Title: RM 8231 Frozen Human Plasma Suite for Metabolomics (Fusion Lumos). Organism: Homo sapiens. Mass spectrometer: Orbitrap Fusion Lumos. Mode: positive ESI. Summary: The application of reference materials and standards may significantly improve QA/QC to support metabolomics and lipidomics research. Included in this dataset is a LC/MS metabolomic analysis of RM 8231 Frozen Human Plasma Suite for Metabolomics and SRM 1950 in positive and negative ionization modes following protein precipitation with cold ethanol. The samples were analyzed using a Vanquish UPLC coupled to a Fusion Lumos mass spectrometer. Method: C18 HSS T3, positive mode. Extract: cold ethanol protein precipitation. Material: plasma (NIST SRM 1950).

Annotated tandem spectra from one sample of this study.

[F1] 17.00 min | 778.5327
778.5376|4.53(C42H78NNaO8P+ (precursor)) 719.4594|8.93 595.4677|42.87(C39H63O4+) 573.4855|8.32 313.2726|2.99 184.0723|6.79 146.9808|100.00(C2H5NaO4P+) 121.1000|3.09 107.0849|3.52 95.0848|7.29(C7H11+) 93.0691|9.40(C7H9+) 91.0536|3.01 86.0957|49.95(C5H12N+) 83.0851|3.39 81.0691|8.78(C6H9+) 79.0536|4.88(C6H7+) 71.0848|3.76 71.0722|7.46 69.0692|3.25 67.0537|5.82(C5H7+) 57.0694|7.41(C4H9+) 55.0538|3.04
C42H78NNaO8P+; most likely C42H78NO8P as [M+Na]+. No structure assigned. Likely class: Glycerophospholipids. Confidence 0.92.

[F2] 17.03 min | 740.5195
600.5074|8.09(C35H71NO4P+) 185.0759|14.17 184.0725|100.00(C5H15NO4P+) 124.9990|6.64(C2H6O4P+) 123.1164|2.11 109.1007|2.13 95.0848|4.10(C7H11+) 86.0957|12.84(C5H12N+) 81.0692|5.58(C6H9+) 67.0536|4.26(C5H7+) 60.0803|2.71
Ion formula C41H75NO8P+; adduct and structure open. Likely class: Glycerophospholipids. Confidence 1.00.

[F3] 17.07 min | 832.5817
186.0770|5.51 185.0757|19.02 184.0725|100.00(C5H15NO4P+) 124.9990|8.59(C2H6O4P+) 87.0991|2.53 86.0957|15.66(C5H12N+) 60.0802|2.75
PC 40:7, C48H82NO8P, [M+H]+; phosphatidylcholine by its class-specific fragments.

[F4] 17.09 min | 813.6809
633.4865|2.55 186.0771|3.11 185.0759|10.38 184.0725|100.00(C5H15NO4P+) 146.9809|7.94 124.9989|7.00(C2H6O4P+) 104.1060|2.06 86.0957|19.10(C5H12N+) 60.0802|2.72
[M+H]+ of SM 42:2;O2, C47H93N2O6P. Confidence 1.00.

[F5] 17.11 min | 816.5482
757.4747|2.72 633.4858|14.79 611.5027|2.59 186.0770|3.23 185.0758|8.83 184.0724|100.00 146.9809|38.45(C2H5NaO4P+) 124.9988|6.62 121.1007|2.27 104.1062|2.49 95.0847|4.98(C7H11+) 93.0689|2.18 91.0537|2.75 86.0956|34.47(C5H12N+) 83.0852|2.24 81.0692|3.70 79.0536|2.62 71.0723|3.90 69.0694|2.81 67.0539|3.30 60.0803|2.77 55.0538|2.22
Ion formula C45H80NNaO8P+; adduct and structure open. Likely class: Glycerophospholipids. This ion alone may not settle the call. Confidence 0.93.

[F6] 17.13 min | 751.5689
694.5028|46.19 693.4940|5.42 679.2876|4.14 570.5111|100.00 569.5081|26.20 568.5038|10.94 530.5185|5.81 498.9722|4.40 403.4382|4.50 335.2881|3.92 184.0721|18.79 148.9857|8.24 147.9848|9.19 146.9809|78.32(C2H5NaO4P+) 104.1064|4.10(C5H14NO+) 87.0991|15.55 86.0957|81.25(C5H12N+) 83.0851|4.28(C6H11+) 71.0725|8.33 69.0693|6.56(C5H9+) 56.0492|4.82(C3H6N+)
C41H81N2NaO6P+; most likely C41H81N2O6P as [M+Na]+. No structure assigned. Likely class: Sphingolipids. Confidence 0.92.

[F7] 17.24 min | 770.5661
478.3278|2.36 476.3141|3.25 186.0769|9.40 185.0757|24.94 184.0724|100.00(C5H15NO4P+) 180.9561|2.54 163.0145|3.09 124.9990|10.64(C2H6O4P+) 104.1062|3.55 87.0992|4.36 86.0956|28.64(C5H12N+) 81.0692|2.05 71.0722|4.16 60.0803|3.40
Ion formula C43H81NO8P+; adduct and structure open. Likely class: Glycerophospholipids. Confidence 1.00.

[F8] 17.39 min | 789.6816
550.3246|5.00 479.3300|7.79 478.3263|15.23(C24H49NO6P+) 476.3111|7.34 444.2166|24.62 367.1925|7.37 198.9670|18.53 184.0724|100.00(C5H15NO4P+) 180.9565|17.16 163.0146|13.01(C5H8O4P+) 162.9460|6.67 124.9991|17.52(C2H6O4P+) 104.1063|22.08(C5H14NO+) 95.0849|6.65(C7H11+) 87.0992|4.99 86.0958|83.15(C5H12N+) 81.0693|8.12(C6H9+) 72.0803|5.38(C4H10N+) 71.0725|12.98 69.0694|4.90(C5H9+) 67.0538|5.94(C5H7+) 57.0696|5.48(C4H9+)
Fragments are those of a sphingomyelin. Mass fits SM 40:0;O2, C45H93N2O6P, as [M+H]+.

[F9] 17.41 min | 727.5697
727.5678|9.41(C39H81N2NaO6P+ (precursor)) 668.4958|41.16(C36H72NNaO6P+) 544.5045|66.99(C36H66NO2+) 522.5231|12.63 146.9808|100.00(C2H5NaO4P+) 104.1062|2.11 95.0849|2.22 86.0957|62.35(C5H12N+) 81.0693|2.33 71.0723|7.10 56.0491|2.71
C39H81N2NaO6P+; most likely C39H81N2O6P as [M+Na]+. No structure assigned. Confidence 0.91.

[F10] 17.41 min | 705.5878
186.0770|11.78 185.0758|28.37 184.0724|100.00(C5H15NO4P+) 124.9989|7.67(C2H6O4P+) 87.0990|3.04 86.0957|13.33(C5H12N+) 60.0803|3.61
Lipid: SM 34:0;O2 (C39H81N2O6P, [M+H]+).

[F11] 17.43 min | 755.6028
572.4738|4.40 522.5244|2.37 184.0725|100.00(C5H15NO4P+) 146.9809|16.86 124.9990|7.69(C2H6O4P+) 104.1062|5.21(C5H14NO+) 95.0848|3.20 86.0957|26.42(C5H12N+) 81.0691|2.40 71.0849|2.11 71.0723|3.00 69.0693|2.36 67.0536|2.52 60.0803|2.84 57.0694|3.35
[M+H]+ of SM 38:3;O2, C43H83N2O6P. Confidence 0.94.

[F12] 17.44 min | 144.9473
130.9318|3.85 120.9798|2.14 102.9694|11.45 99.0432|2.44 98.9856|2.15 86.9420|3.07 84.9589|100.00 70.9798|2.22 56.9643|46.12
No confident match or formula.

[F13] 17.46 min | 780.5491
780.5412|4.82(C42H80NNaO8P+ (precursor)) 721.4738|8.97(C39H71NaO8P+) 597.4827|28.96 575.5018|8.56 184.0720|20.08 146.9805|100.00(C2H5NaO4P+) 124.9987|3.44 109.1001|6.13(C8H13+) 104.1059|7.60(C5H14NO+) 97.1001|3.67 95.0845|11.66(C7H11+) 93.0690|3.19 86.0955|54.25(C5H12N+) 85.1004|2.86 83.0847|5.17(C6H11+) 81.0690|11.05(C6H9+) 71.0848|3.99 71.0722|6.22 69.0692|7.36(C5H9+) 67.0535|8.92(C5H7+) 57.0693|4.73(C4H9+) 55.0537|4.07(C4H7+)
C42H80NNaO8P+; most likely C42H80NO8P as [M+Na]+. No structure assigned. Likely class: Glycerophospholipids. Confidence 0.95.

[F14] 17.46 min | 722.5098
598.4833|12.84 364.2600|32.03(C25H34NO+) 359.2563|67.04(C23H35O3+) 266.2830|29.22(C18H36N+) 186.0768|14.39 185.0751|30.00 184.0722|100.00(C5H15NO4P+) 146.9807|75.59 131.0847|16.69(C10H11+) 124.9987|11.55(C2H6O4P+) 121.1007|11.93(C9H13+) 119.0845|16.43(C9H11+) 109.1004|12.57(C8H13+) 107.0845|13.75(C8H11+) 105.0691|16.30(C8H9+) 95.0846|32.86(C7H11+) 93.0691|25.44(C7H9+) 91.0534|24.23(C7H7+) 86.0956|23.83(C5H12N+) 81.0690|31.37(C6H9+) 79.0535|23.94(C6H7+) 67.0537|34.50(C5H7+)
Ion formula C41H73NO7P+; adduct and structure open. Likely class: Glycerophospholipids. Confidence 1.00.

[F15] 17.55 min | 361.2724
361.2722|53.27(C23H37O3+ (precursor)) 329.2162|68.90 269.2249|24.22(C20H29+) 145.1001|23.44(C11H13+) 133.1002|39.11(C10H13+) 131.0844|32.28(C10H11+) 129.0536|42.11(C6H9O3+) 121.1002|33.89(C9H13+) 119.0846|62.26(C9H11+) 117.0690|22.97(C9H9+) 109.1003|20.48(C8H13+) 107.0847|30.59(C8H11+) 105.0690|67.82(C8H9+) 95.0847|63.28(C7H11+) 93.0690|72.36(C7H9+) 91.0534|85.60(C7H7+) 81.0691|77.73(C6H9+) 79.0535|73.63(C6H7+) 69.0692|41.80(C5H9+) 67.0536|100.00(C5H7+) 57.0330|37.96(C3H5O+) 55.0538|43.97(C4H7+)
Ion formula C23H37O3+; adduct and structure open. Confidence 1.00.

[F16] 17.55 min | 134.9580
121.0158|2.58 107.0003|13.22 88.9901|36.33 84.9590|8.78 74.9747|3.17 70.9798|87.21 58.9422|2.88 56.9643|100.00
Unknown.

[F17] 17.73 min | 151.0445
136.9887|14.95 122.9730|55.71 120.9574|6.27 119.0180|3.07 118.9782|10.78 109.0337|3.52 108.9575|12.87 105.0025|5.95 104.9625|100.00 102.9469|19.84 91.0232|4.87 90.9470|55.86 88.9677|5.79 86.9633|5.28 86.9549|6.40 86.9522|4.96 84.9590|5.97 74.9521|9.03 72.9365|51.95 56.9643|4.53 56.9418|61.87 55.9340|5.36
No confident match or formula.

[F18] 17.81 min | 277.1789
277.1788|44.34(C17H25O3+ (precursor)) 262.9818|7.53 235.1682|100.00(C15H23O2+) 232.9711|4.40 218.0753|4.41 179.1058|24.24(C11H15O2+) 133.1003|6.95(C10H13+) 121.1004|5.02(C9H13+) 119.0845|5.64(C9H11+) 113.9198|3.85 107.9661|4.79 107.0851|6.00(C8H11+) 105.0692|5.46(C8H9+) 95.0850|5.38(C7H11+) 93.0692|8.29(C7H9+) 84.9590|11.93 81.0692|7.20(C6H9+) 69.0694|4.65(C5H9+) 67.0538|6.48(C5H7+) 57.0694|43.31(C4H9+) 56.9644|5.26 55.0540|4.91(C4H7+)
Ion formula C17H25O3+; adduct and structure open. Confidence 1.00.

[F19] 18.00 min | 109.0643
109.0639|51.90(C7H9O+ (precursor)) 107.0481|7.32 105.0438|12.43 97.0068|8.14 95.0483|25.46(C6H7O+) 94.0405|47.88(C6H6O+•) 91.0534|14.65(C7H7+) 81.0691|57.03(C6H9+) 81.0328|30.71(C5H5O+) 79.0535|51.07(C6H7+) 77.0379|10.52(C6H5+) 72.9364|17.29 69.0693|6.78 67.0536|100.00(C5H7+) 66.0458|13.23 65.0380|19.41(C5H5+) 60.9375|18.08 59.9297|17.80 58.9321|10.91 55.0538|29.88(C4H7+) 55.0173|11.32(C3H3O+) 53.0381|69.87(C4H5+)
C7H9O+; most likely C7H8O as [M+H]+. No structure assigned. Confidence 0.94.

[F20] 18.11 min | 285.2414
285.2403|16.20(C17H33O3+ (precursor)) 274.9049|11.22 270.9564|18.05 268.9773|59.86 256.8936|9.75 164.9194|12.25 109.1003|11.63(C8H13+) 103.0746|9.85(C5H11O2+) 97.1005|7.14(C7H13+) 95.0847|26.10(C7H11+) 89.0589|10.10 85.1004|19.58(C6H13+) 84.9589|17.64 83.0847|13.76(C6H11+) 81.0692|22.17(C6H9+) 71.0849|40.33(C5H11+) 69.0693|23.11(C5H9+) 67.0537|10.24(C5H7+) 57.0694|100.00(C4H9+) 57.0330|18.43(C3H5O+) 56.9644|6.87 55.0538|20.18(C4H7+)
Ion formula C17H33O3+; adduct and structure open. Confidence 0.99.

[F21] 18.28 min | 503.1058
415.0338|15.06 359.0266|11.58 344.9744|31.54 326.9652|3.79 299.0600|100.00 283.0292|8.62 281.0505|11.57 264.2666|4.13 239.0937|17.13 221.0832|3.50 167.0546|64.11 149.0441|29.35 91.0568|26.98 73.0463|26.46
Not annotated.

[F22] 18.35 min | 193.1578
193.1577|32.52(C13H21O+ (precursor)) 178.0763|18.36 133.1003|22.56(C10H13+) 119.0847|26.10(C9H11+) 109.1002|19.87(C8H13+) 109.0638|58.20(C7H9O+) 107.0846|16.41(C8H11+) 105.0690|43.77(C8H9+) 100.9902|28.59 95.0847|51.03(C7H11+) 95.0482|27.71(C6H7O+) 93.0691|27.10(C7H9+) 91.0534|50.78(C7H7+) 84.9589|80.52 81.0691|100.00(C6H9+) 79.0534|45.51(C6H7+) 69.0693|23.32(C5H9+) 67.0536|58.79(C5H7+) 57.0694|25.98(C4H9+) 56.9643|73.39 55.0538|38.50(C4H7+) 55.0173|17.65(C3H3O+)
Ion formula C13H21O+; adduct and structure open. Confidence 1.00.

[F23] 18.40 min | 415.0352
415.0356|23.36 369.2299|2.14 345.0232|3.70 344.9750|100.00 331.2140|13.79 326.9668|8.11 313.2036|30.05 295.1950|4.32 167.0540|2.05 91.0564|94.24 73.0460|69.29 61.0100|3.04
Unknown.

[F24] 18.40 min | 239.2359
228.9000|7.96 227.0202|11.13 225.0418|23.57 179.1411|5.96 109.1004|15.09(C8H13+) 97.1004|5.68(C7H13+) 95.0847|57.67(C7H11+) 93.0693|6.53(C7H9+) 91.0573|8.07 89.0590|11.02 85.1005|16.00(C6H13+) 85.0641|6.06(C5H9O+) 84.9591|19.43 83.0848|17.65(C6H11+) 81.0692|34.55(C6H9+) 73.0460|9.20 71.0849|38.77(C5H11+) 69.0693|22.74(C5H9+) 67.0536|35.74(C5H7+) 57.0694|100.00(C4H9+) 56.9644|6.22 55.0538|29.79(C4H7+)
Ion formula C16H31O+; adduct and structure open. Likely class: Fatty Acyls. Confidence 1.00.

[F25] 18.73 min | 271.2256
123.1154|6.43(C9H15+) 117.0901|12.72(C6H13O2+) 109.1004|7.14(C8H13+) 105.0691|5.33(C8H9+) 103.0746|23.35(C5H11O2+) 97.1004|15.10(C7H13+) 97.0641|6.35(C6H9O+) 95.0847|24.28(C7H11+) 93.0692|8.97(C7H9+) 85.1003|15.21(C6H13+) 84.9589|13.42 83.0849|20.97(C6H11+) 81.0692|20.51(C6H9+) 79.0538|5.04(C6H7+) 73.0643|7.46 71.0848|34.18(C5H11+) 71.0485|7.78(C4H7O+) 69.0693|36.94(C5H9+) 67.0536|15.01(C5H7+) 57.0694|100.00(C4H9+) 57.0330|8.25(C3H5O+) 55.0537|34.45(C4H7+)
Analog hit: MG 12:0 | [M+H-H2O]+ | delta +14.0157 | +CH2. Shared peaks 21, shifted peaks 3. That gives C16H31O3+. Suggests one more CH2 (methylated form or homolog). The link is tentative.
